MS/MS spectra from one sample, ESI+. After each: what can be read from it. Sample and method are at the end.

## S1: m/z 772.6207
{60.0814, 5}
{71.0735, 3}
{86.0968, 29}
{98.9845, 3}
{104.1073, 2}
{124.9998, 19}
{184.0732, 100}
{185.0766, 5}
Lipid: PC O-36:2 (C44H86NO7P, [M+H]+). Eluted at 187 s.
Assigned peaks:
- 60.0814: C3H10N+
- 86.0968: C5H12N+
- 124.9998: C2H6O4P+
- 184.0732: C5H15NO4P+

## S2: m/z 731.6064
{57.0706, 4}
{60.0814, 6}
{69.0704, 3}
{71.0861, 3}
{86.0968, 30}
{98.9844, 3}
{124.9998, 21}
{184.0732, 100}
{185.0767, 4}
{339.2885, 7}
sphingomyelin; SM 36:1;O2; C41H83N2O6P; [M+H]+. Eluted at 187 s.
Assigned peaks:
- 60.0814: C3H10N+
- 86.0968: C5H12N+
- 124.9998: C2H6O4P+
- 184.0732: C5H15NO4P+

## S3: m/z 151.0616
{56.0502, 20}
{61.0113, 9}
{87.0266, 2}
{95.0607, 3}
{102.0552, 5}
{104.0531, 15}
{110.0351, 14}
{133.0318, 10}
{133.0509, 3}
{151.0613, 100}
Composition C6H7N4O+; not identified further. Eluted at 188 s.
Assigned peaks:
- 56.0502: C3H6N+ (C3HN3O lost)
- 95.0607: C5H7N2+ (CN2O lost)
- 110.0351: C4H4N3O+ (C2H3N lost)
- 133.0509: C6H5N4+ (H2O lost)
- 151.0613: C6H7N4O+ (precursor)

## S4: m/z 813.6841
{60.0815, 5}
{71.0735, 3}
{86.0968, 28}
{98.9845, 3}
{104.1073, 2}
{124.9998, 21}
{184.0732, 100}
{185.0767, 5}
Level 3: SM 42:2;O2 | C47H93N2O6P | [M+H]+. Eluted at 188 s.
Assigned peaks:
- 60.0815: C3H10N+
- 86.0968: C5H12N+
- 124.9998: C2H6O4P+
- 184.0732: C5H15NO4P+

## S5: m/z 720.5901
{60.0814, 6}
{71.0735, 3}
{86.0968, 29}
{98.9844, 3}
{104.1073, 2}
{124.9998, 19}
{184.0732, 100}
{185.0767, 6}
Lipid: PC O-32:0 (C40H82NO7P, [M+H]+). Eluted at 189 s.
Assigned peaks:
- 60.0814: C3H10N+
- 86.0968: C5H12N+
- 124.9998: C2H6O4P+
- 184.0732: C5H15NO4P+

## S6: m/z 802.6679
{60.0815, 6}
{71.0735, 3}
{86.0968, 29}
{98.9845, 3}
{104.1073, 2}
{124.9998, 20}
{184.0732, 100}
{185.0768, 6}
Lipid: PC O-38:1 (C46H92NO7P, [M+H]+). Eluted at 190 s.
Assigned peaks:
- 60.0815: C3H10N+
- 86.0968: C5H12N+
- 124.9998: C2H6O4P+
- 184.0732: C5H15NO4P+

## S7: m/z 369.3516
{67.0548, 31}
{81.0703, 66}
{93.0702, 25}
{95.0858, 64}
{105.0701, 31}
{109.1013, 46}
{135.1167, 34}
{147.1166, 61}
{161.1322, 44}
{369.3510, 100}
Composition C27H45+; not identified further. Class: Steroids and steroid derivatives. Eluted at 190 s.
Assigned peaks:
- 67.0548: C5H7+
- 81.0703: C6H9+
- 93.0702: C7H9+
- 95.0858: C7H11+
- 105.0701: C8H9+
- 109.1013: C8H13+
- 135.1167: C10H15+
- 147.1166: C11H15+
- 161.1322: C12H17+
- 369.3510: C27H45+ (precursor)

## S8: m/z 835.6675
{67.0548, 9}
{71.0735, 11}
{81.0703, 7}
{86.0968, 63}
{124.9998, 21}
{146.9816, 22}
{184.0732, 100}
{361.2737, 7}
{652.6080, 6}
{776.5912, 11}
Composition C47H93N2NaO6P+; not identified further. Class: Sphingolipids. Eluted at 190 s.
Assigned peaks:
- 67.0548: C5H7+
- 81.0703: C6H9+
- 86.0968: C5H12N+
- 146.9816: C2H5NaO4P+
- 361.2737: C23H37O3+

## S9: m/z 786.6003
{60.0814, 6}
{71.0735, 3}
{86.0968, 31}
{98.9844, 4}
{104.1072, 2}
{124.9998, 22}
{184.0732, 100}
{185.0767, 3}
PC 36:2, C44H84NO8P, [M+H]+; phosphatidylcholine by its class-specific fragments. Eluted at 191 s.
Assigned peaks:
- 60.0814: C3H10N+
- 86.0968: C5H12N+
- 124.9998: C2H6O4P+
- 184.0732: C5H15NO4P+

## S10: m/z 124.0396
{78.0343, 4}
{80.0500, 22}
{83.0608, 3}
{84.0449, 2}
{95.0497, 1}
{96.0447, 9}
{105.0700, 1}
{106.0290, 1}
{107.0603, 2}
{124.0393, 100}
Composition C6H6NO2+; not identified further. Class: Pyridines and derivatives. Eluted at 192 s.
Assigned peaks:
- 78.0343: C5H4N+ (CH2O2 lost)
- 80.0500: C5H6N+ (CO2 lost)
- 96.0447: C5H6NO+ (CO lost)
- 106.0290: C6H4NO+ (H2O lost)
- 124.0393: C6H6NO2+ (precursor)

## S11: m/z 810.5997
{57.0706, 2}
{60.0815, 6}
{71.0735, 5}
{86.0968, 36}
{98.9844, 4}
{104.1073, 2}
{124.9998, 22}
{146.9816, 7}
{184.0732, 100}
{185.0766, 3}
C46H85NO8P+; most likely C46H84NO8P as [M+H]+. No structure assigned. Class: Glycerophospholipids. Eluted at 192 s.
Assigned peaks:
- 60.0815: C3H10N+
- 86.0968: C5H12N+
- 124.9998: C2H6O4P+
- 184.0732: C5H15NO4P+

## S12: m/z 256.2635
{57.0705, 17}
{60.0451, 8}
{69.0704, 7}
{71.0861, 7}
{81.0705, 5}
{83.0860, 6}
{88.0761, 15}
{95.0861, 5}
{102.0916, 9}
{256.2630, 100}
Composition C16H34NO+; not identified further. Eluted at 192 s.
Assigned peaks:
- 57.0705: C4H9+ (C12H25NO lost)
- 60.0451: C2H6NO+ (C14H28 lost)
- 69.0704: C5H9+ (C11H25NO lost)
- 71.0861: C5H11+ (C11H23NO lost)
- 81.0705: C6H9+ (C10H25NO lost)
- 83.0860: C6H11+ (C10H23NO lost)
- 88.0761: C4H10NO+ (C12H24 lost)
- 95.0861: C7H11+ (C9H23NO lost)
- 102.0916: C5H12NO+ (C11H22 lost)
- 256.2630: C16H34NO+ (precursor)

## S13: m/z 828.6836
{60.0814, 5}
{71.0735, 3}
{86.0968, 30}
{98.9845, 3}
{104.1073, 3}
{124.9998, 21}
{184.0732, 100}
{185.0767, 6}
[M+H]+ of PC O-40:2, C48H94NO7P (rule-based lipid annotation). Eluted at 195 s.
Assigned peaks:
- 60.0814: C3H10N+
- 86.0968: C5H12N+
- 124.9998: C2H6O4P+
- 184.0732: C5H15NO4P+

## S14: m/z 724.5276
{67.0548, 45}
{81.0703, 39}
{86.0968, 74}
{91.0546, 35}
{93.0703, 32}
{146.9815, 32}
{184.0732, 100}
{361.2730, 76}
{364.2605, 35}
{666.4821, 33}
Composition C41H75NO7P+; not identified further. Class: Glycerophospholipids. Eluted at 195 s.
Assigned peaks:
- 67.0548: C5H7+
- 81.0703: C6H9+
- 86.0968: C5H12N+
- 91.0546: C7H7+
- 93.0703: C7H9+
- 184.0732: C5H15NO4P+
- 364.2605: C22H36O4+•

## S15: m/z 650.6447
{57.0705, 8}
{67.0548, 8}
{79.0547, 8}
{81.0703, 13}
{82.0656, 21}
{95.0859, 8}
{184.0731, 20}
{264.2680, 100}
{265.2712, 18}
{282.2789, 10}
Lipid: Cer 18:1;O2/24:0 (C42H83NO3, [M+H]+). Eluted at 195 s.
Assigned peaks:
- 57.0705: C4H9+
- 67.0548: C5H7+
- 79.0547: C6H7+
- 81.0703: C6H9+
- 82.0656: C5H8N+
- 95.0859: C7H11+
- 282.2789: C18H36NO+

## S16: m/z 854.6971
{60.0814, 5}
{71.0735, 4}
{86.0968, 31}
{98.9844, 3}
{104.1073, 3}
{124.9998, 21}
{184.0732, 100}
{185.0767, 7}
[M+H]+ of PC O-42:3, C50H96NO7P (rule-based lipid annotation). Eluted at 196 s.
Assigned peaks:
- 60.0814: C3H10N+
- 86.0968: C5H12N+
- 124.9998: C2H6O4P+
- 184.0732: C5H15NO4P+

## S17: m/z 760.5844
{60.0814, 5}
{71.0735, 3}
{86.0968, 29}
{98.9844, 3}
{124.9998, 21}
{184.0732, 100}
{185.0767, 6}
Fragments are those of a phosphatidylcholine. Mass fits PC 34:1, C42H82NO8P, as [M+H]+. Eluted at 196 s.
Assigned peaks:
- 60.0814: C3H10N+
- 86.0968: C5H12N+
- 124.9998: C2H6O4P+
- 184.0732: C5H15NO4P+

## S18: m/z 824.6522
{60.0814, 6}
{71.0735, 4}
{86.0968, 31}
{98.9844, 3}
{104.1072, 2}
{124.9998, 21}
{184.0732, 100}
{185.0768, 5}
Lipid: PC O-40:4 (C48H90NO7P, [M+H]+). Eluted at 198 s.
Assigned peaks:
- 60.0814: C3H10N+
- 86.0968: C5H12N+
- 124.9998: C2H6O4P+
- 184.0732: C5H15NO4P+

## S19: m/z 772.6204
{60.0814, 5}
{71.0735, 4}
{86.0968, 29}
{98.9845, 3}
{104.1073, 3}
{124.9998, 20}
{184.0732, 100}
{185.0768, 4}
ether phosphatidylcholine; PC O-36:2; C44H86NO7P; [M+H]+. Eluted at 198 s.
Assigned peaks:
- 60.0814: C3H10N+
- 86.0968: C5H12N+
- 124.9998: C2H6O4P+
- 184.0732: C5H15NO4P+

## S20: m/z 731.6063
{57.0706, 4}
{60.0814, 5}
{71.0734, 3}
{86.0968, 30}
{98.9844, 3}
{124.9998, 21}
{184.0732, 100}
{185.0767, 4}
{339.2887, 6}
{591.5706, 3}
SM 36:1;O2, C41H83N2O6P, [M+H]+; sphingomyelin by its class-specific fragments. Sum composition; the individual chains are not resolved. Eluted at 198 s.
Assigned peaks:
- 60.0814: C3H10N+
- 86.0968: C5H12N+
- 124.9998: C2H6O4P+
- 184.0732: C5H15NO4P+

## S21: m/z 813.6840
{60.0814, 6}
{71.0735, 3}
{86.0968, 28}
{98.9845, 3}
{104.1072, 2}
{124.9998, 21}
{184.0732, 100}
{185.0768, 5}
SM 42:2;O2, C47H93N2O6P, [M+H]+; sphingomyelin by its class-specific fragments. Eluted at 199 s.
Assigned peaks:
- 60.0814: C3H10N+
- 86.0968: C5H12N+
- 124.9998: C2H6O4P+
- 184.0732: C5H15NO4P+

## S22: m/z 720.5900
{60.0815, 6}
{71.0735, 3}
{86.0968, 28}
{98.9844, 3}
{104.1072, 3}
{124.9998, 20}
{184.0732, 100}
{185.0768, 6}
ether phosphatidylcholine; PC O-32:0; C40H82NO7P; [M+H]+. Eluted at 200 s.
Assigned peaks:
- 60.0815: C3H10N+
- 86.0968: C5H12N+
- 124.9998: C2H6O4P+
- 184.0732: C5H15NO4P+

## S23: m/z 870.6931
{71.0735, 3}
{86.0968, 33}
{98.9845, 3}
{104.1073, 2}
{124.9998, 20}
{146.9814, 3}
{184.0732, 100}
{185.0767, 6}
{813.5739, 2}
C50H97NO8P+; most likely C50H96NO8P as [M+H]+. No structure assigned. Class: Glycerophospholipids. Eluted at 200 s.
Assigned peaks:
- 86.0968: C5H12N+
- 124.9998: C2H6O4P+
- 184.0732: C5H15NO4P+

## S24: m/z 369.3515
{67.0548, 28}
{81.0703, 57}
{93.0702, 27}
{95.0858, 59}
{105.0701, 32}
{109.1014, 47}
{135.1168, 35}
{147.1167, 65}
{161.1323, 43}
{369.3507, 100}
Composition C27H45+; not identified further. Eluted at 200 s.
Assigned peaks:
- 67.0548: C5H7+
- 81.0703: C6H9+
- 93.0702: C7H9+
- 95.0858: C7H11+
- 105.0701: C8H9+
- 109.1014: C8H13+
- 135.1168: C10H15+
- 147.1167: C11H15+
- 161.1323: C12H17+
- 369.3507: C27H45+ (precursor)

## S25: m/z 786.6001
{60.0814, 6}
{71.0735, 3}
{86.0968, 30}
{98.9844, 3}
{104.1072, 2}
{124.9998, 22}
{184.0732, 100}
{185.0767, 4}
Level 3: PC 36:2 | C44H84NO8P | [M+H]+. Eluted at 201 s.
Assigned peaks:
- 60.0814: C3H10N+
- 86.0968: C5H12N+
- 124.9998: C2H6O4P+
- 184.0732: C5H15NO4P+

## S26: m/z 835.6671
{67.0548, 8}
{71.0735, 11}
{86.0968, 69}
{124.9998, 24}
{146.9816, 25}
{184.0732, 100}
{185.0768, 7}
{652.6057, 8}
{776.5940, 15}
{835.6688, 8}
Composition C47H93N2NaO6P+; not identified further. Class: Sphingolipids. Eluted at 201 s.
Assigned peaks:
- 67.0548: C5H7+
- 86.0968: C5H12N+
- 146.9816: C2H5NaO4P+
- 652.6057: C44H78NO2+ (C3H15NNaO4P lost)
- 776.5940: C44H84NNaO6P+ (C3H9N lost)
- 835.6688: C47H93N2NaO6P+ (precursor)

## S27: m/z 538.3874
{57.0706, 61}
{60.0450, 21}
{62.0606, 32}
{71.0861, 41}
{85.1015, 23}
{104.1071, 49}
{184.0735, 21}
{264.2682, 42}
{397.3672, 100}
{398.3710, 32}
Composition C27H57NO7P+; not identified further. Eluted at 201 s.
Assigned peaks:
- 57.0706: C4H9+
- 60.0450: C2H6NO+
- 62.0606: C2H8NO+
- 71.0861: C5H11+
- 85.1015: C6H13+
- 104.1071: C5H14NO+
- 184.0735: C5H15NO4P+
- 397.3672: C25H49O3+ (C2H8NO4P lost)

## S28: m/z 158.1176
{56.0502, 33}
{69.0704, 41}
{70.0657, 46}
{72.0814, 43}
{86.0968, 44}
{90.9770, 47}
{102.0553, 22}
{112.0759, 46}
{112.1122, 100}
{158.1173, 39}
C8H16NO2+; most likely C8H15NO2 as [M+H]+. No structure assigned. Eluted at 203 s.
Assigned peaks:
- 56.0502: C3H6N+ (C5H10O2 lost)
- 69.0704: C5H9+ (C3H7NO2 lost)
- 70.0657: C4H8N+ (C4H8O2 lost)
- 72.0814: C4H10N+ (C4H6O2 lost)
- 86.0968: C5H12N+ (C3H4O2 lost)
- 102.0553: C4H8NO2+ (C4H8 lost)
- 112.0759: C6H10NO+ (C2H6O lost)
- 112.1122: C7H14N+ (CH2O2 lost)
- 158.1173: C8H16NO2+ (precursor)

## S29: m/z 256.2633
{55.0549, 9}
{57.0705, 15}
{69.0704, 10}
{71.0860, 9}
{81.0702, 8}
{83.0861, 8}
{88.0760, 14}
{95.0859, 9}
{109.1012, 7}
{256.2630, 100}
C16H33NO, [M+H]+: Palmitamide or an isomer (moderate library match). C(CCCCCCCCCC)CCCCC(N)=O Chain isomers are possible. (Lipids and lipid-like molecules / Fatty Acyls). Eluted at 204 s.
Assigned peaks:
- 55.0549: C4H7+
- 57.0705: C4H9+ (C12H25NO lost)
- 69.0704: C5H9+ (C11H25NO lost)
- 71.0860: C5H11+ (C11H23NO lost)
- 81.0702: C6H9+ (C10H25NO lost)
- 83.0861: C6H11+ (C10H23NO lost)
- 88.0760: C4H10NO+ (C12H24 lost)
- 95.0859: C7H11+ (C9H23NO lost)
- 109.1012: C8H13+ (C8H21NO lost)
- 256.2630: C16H34NO+ (precursor)

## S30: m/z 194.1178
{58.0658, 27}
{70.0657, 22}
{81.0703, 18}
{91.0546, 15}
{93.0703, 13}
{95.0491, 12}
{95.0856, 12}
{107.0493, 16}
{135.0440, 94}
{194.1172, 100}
Composition C11H16NO2+; not identified further. Eluted at 204 s.
Assigned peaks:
- 58.0658: C3H8N+ (C8H8O2 lost)
- 70.0657: C4H8N+ (C7H8O2 lost)
- 81.0703: C6H9+ (C5H7NO2 lost)
- 91.0546: C7H7+ (C4H9NO2 lost)
- 93.0703: C7H9+ (C4H7NO2 lost)
- 95.0491: C6H7O+ (C5H9NO lost)
- 95.0856: C7H11+ (C4H5NO2 lost)
- 107.0493: C7H7O+ (C4H9NO lost)
- 135.0440: C8H7O2+ (C3H9N lost)
- 194.1172: C11H16NO2+ (precursor)

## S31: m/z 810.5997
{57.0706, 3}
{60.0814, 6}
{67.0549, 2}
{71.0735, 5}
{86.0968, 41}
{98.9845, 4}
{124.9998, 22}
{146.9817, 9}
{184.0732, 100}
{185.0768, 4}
C46H85NO8P+; most likely C46H84NO8P as [M+H]+. No structure assigned. Eluted at 204 s.
Assigned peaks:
- 60.0814: C3H10N+
- 86.0968: C5H12N+
- 124.9998: C2H6O4P+
- 184.0732: C5H15NO4P+

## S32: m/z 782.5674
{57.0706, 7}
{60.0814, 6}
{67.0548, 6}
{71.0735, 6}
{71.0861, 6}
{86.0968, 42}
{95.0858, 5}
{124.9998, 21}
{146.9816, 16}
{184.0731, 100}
Composition C42H82NNaO8P+; not identified further. Class: Glycerophospholipids. Eluted at 204 s.
Assigned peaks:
- 57.0706: C4H9+
- 60.0814: C3H10N+
- 67.0548: C5H7+
- 71.0861: C5H11+
- 86.0968: C5H12N+
- 95.0858: C7H11+
- 146.9816: C2H5NaO4P+

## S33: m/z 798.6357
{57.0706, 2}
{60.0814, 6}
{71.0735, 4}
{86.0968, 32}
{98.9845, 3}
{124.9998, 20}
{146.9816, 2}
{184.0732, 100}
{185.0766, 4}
[M+H]+ of PC O-38:3, C46H88NO7P. Eluted at 205 s.
Assigned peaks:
- 60.0814: C3H10N+
- 86.0968: C5H12N+
- 124.9998: C2H6O4P+
- 184.0732: C5H15NO4P+

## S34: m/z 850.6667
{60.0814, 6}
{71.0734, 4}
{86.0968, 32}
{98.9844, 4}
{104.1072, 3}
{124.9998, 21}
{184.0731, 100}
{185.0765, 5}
ether phosphatidylcholine; PC O-42:5; C50H92NO7P; [M+H]+. Eluted at 206 s.
Assigned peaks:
- 60.0814: C3H10N+
- 86.0968: C5H12N+
- 124.9998: C2H6O4P+
- 184.0731: C5H15NO4P+

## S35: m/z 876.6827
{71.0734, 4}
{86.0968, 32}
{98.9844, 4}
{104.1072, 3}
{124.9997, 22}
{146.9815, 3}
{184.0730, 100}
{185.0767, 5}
[M+H]+ of PC O-44:6, C52H94NO7P. Eluted at 206 s.
Assigned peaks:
- 86.0968: C5H12N+
- 124.9997: C2H6O4P+
- 184.0730: C5H15NO4P+

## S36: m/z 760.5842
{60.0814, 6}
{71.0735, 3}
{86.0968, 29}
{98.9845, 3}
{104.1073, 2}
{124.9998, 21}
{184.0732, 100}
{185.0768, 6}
Lipid: PC 34:1 (C42H82NO8P, [M+H]+). Eluted at 206 s.
Assigned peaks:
- 60.0814: C3H10N+
- 86.0968: C5H12N+
- 124.9998: C2H6O4P+
- 184.0732: C5H15NO4P+

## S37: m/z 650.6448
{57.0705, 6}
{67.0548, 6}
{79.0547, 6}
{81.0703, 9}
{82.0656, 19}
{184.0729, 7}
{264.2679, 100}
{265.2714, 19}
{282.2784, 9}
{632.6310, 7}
ceramide; Cer 18:1;O2/24:0; C42H83NO3; [M+H]+. Eluted at 207 s.
Assigned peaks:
- 57.0705: C4H9+
- 67.0548: C5H7+
- 79.0547: C6H7+
- 81.0703: C6H9+
- 82.0656: C5H8N+

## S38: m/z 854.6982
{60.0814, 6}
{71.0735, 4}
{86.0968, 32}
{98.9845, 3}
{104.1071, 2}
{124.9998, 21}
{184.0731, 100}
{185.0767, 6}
Level 3: PC O-42:3 | C50H96NO7P | [M+H]+. Eluted at 208 s.
Assigned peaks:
- 60.0814: C3H10N+
- 86.0968: C5H12N+
- 124.9998: C2H6O4P+
- 184.0731: C5H15NO4P+

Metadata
Instrument: Q Exactive Plus
Run type: blank
Method: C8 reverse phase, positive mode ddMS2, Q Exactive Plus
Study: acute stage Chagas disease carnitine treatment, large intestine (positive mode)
